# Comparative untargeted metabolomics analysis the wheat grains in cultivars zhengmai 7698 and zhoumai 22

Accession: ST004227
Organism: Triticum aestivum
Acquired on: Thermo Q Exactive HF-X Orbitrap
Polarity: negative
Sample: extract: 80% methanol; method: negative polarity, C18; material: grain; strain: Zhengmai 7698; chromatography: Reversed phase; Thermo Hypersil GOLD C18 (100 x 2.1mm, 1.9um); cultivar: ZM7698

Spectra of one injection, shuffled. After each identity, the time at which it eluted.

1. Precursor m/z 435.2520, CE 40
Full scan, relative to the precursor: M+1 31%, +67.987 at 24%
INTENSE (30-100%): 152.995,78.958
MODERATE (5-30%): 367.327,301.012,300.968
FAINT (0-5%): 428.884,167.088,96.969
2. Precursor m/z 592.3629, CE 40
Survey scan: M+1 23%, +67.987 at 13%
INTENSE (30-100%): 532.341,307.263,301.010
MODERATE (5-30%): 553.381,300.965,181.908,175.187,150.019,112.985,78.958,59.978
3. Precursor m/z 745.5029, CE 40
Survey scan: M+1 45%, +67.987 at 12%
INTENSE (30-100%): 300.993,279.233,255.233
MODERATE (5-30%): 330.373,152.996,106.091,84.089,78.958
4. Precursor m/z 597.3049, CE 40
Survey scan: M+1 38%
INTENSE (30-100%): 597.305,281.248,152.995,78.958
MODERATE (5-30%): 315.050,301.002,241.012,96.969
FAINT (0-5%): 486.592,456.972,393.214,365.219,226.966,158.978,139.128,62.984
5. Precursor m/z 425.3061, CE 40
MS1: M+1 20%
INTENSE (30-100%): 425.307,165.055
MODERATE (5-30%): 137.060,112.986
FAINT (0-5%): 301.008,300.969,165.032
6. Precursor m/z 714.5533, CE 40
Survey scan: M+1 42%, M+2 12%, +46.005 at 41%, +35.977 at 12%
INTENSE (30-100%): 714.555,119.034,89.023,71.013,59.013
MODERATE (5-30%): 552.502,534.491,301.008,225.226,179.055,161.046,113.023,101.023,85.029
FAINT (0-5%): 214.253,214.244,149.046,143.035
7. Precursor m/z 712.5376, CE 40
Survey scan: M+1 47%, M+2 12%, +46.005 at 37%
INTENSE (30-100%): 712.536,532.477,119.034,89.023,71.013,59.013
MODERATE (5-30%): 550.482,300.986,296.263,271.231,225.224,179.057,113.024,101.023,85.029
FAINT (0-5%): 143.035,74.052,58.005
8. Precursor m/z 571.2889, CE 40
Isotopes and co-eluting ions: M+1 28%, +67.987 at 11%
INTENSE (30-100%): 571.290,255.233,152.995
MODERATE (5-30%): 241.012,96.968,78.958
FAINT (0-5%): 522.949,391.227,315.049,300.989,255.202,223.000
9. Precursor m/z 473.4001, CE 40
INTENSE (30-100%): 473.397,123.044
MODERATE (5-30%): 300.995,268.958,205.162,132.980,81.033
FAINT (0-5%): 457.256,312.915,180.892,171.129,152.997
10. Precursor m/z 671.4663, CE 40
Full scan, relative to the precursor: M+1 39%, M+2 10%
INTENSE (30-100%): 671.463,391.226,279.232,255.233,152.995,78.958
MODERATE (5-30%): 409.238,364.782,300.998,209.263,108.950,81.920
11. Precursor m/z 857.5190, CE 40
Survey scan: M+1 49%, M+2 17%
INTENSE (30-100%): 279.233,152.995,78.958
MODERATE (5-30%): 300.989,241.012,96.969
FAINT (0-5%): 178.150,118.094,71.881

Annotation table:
1 (435.2520): Likely formula C21H41O7P ([M-H]-, ion C21H40O7P-). Class: Glycerophospholipids. (p = 0.97). Elutes at 10.1 min.
Peak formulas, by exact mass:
78.958 = O3P-
152.995 = C3H6O5P-
2 (592.3629): LPC 20:2, C28H54NO7P, [M+HCOO]-; lysophosphatidylcholine by its class-specific fragments. Elutes at 10.1 min.
Peak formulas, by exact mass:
78.958 = O3P-
150.019 = C7H4NO3-
3 (745.5029): Level 3: PG 16:0_18:2 | C40H75O10P | [M-H]-. Elutes at 10.3 min.
Peak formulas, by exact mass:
78.958 = O3P-
4 (597.3049): LPI 18:1, C27H51O12P, [M-H]-; lysophosphatidylinositol by its class-specific fragments. Double-bond position and branching are not determined. Elutes at 10.1 min.
Peak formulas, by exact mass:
78.958 = O3P-
96.969 = H2O4P-
152.995 = C3H6O5P-
158.978 = CH3O9-
597.305 = C27H50O12P- precursor
5 (425.3061): Likely formula C28H42O3 ([M-H]-, ion C28H41O3-). Class: Prenol lipids. (p = 0.93). Elutes at 11.0 min.
Peak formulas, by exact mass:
137.060 = C8H9O2-
165.055 = C9H9O3-
425.307 = C28H41O3- precursor
6 (714.5533): Likely formula C40H77NO9 ([M-H]-, ion C40H76NO9-). (p = 0.93). Elutes at 11.7 min.
Peak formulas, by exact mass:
59.013 = C2H3O2-
71.013 = C3H3O2-
85.029 = C4H5O2-
89.023 = C3H5O3-
101.023 = C4H5O3-
113.023 = C5H5O3-
119.034 = C4H7O4-
143.035 = C6H7O4-
179.055 = C6H11O6-
214.253 = C14H32N-
714.555 = C40H76NO9- precursor
7 (712.5376): Likely formula C40H75NO9 ([M-H]-, ion C40H74NO9-). (p = 0.91). Elutes at 11.2 min.
Peak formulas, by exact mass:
59.013 = C2H3O2-
71.013 = C3H3O2-
85.029 = C4H5O2-
89.023 = C3H5O3-
101.023 = C4H5O3-
113.024 = C5H5O3-
119.034 = C4H7O4-
179.057 = C9H9NO3-•
550.482 = C34H64NO4- loss of C6H10O5
712.536 = C40H74NO9- precursor
8 (571.2889): C25H49O12P, seen as [M-H]-: LPI 16:0. Branching and the place of the chain on the backbone are not determined. Class: lysophosphatidylinositol. Elutes at 9.8 min.
Peak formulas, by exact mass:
78.958 = O3P-
96.968 = H2O4P-
152.995 = C3H6O5P-
571.290 = C25H48O12P- precursor
9 (473.4001): Likely formula C31H54O3 ([M-H]-, ion C31H53O3-). Elutes at 11.4 min.
Candidates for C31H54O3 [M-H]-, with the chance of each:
2'-oxo-5-pentacosylresorcinol, CCCCCCCCCCCCCCCCCCCCCCCC(=O)Cc1cc(O)cc(O)c1, p=0.52
none of these, p=0.48
Peak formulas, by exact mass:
81.033 = C5H5O-
123.044 = C7H7O2-
473.397 = C31H53O3- precursor
10 (671.4663): phosphatidic acid; PA 16:0_18:2; C37H69O8P; [M-H]-. Elutes at 11.2 min.
Peak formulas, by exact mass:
78.958 = O3P-
152.995 = C3H6O5P-
671.463 = C37H68O8P- precursor
11 (857.5190): Head-group and chain ions give phosphatidylinositol: PI 18:2_18:2, C45H79O13P, [M-H]-. Elutes at 11.6 min.
Peak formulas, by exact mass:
78.958 = O3P-
96.969 = H2O4P-
152.995 = C3H6O5P-
